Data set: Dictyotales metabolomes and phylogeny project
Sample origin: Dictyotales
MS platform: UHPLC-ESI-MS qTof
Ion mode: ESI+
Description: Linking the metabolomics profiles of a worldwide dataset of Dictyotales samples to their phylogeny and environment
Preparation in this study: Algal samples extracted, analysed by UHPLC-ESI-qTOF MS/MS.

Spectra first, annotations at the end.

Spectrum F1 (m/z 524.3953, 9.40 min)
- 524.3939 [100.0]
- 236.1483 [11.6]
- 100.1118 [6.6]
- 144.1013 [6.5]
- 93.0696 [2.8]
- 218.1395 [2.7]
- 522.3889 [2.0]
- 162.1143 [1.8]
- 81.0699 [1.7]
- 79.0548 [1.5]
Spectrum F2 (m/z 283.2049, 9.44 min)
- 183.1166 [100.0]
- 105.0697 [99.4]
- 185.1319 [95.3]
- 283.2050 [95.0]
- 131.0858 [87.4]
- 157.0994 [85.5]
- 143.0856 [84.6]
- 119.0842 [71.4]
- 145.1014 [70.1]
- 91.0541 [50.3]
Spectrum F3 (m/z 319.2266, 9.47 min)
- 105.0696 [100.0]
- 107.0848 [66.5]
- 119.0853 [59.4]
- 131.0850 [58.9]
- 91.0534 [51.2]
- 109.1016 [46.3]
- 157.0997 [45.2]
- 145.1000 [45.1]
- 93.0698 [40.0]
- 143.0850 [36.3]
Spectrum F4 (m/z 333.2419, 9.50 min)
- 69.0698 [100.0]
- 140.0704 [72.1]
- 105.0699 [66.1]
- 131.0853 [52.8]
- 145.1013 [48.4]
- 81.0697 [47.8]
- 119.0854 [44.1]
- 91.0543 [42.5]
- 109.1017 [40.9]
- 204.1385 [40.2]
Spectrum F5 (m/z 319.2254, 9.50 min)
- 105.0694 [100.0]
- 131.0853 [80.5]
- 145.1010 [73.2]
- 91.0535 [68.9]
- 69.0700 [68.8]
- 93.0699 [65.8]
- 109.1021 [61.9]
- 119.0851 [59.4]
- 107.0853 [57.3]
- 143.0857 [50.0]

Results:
F1 (524.3953): Assigned ions: 236.1483 C10H22NO5+, 218.1395 C10H20NO4+, 144.1013 C7H14NO2+, 100.1118 C6H14N+, 93.0696 C7H9+, 81.0699 C6H9+. lyso-DGTS or lyso-DGTA betaine lipid; LDGTS 20:3; C30H53NO6; [M+H]+.
F2 (283.2049): Main product ions: 185.1319 C14H17+, 183.1166 C14H15+, 145.1014 C11H13+, 143.0856 C11H11+, 131.0858 C10H11+, 105.0697 C8H9+. The ion is C20H27O+. Estimated probability 1.00.
Structure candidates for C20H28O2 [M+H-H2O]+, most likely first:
11-cis-3-hydroxyretinal, CC(C=CC=C(C)C=CC1=C(C)CC(O)CC1(C)C)=CC=O 14%
something else 86%
F3 (319.2266): Likely formula C20H30O3 ([M+H]+, ion C20H31O3+).
F4 (333.2419): Assigned ions: 131.0853 C10H11+, 105.0699 C8H9+, 69.0698 C5H9+. The ion is C21H33O3+. Estimated probability 1.00.
F5 (319.2254): Likely formula C20H30O3 ([M+H]+, ion C20H31O3+).
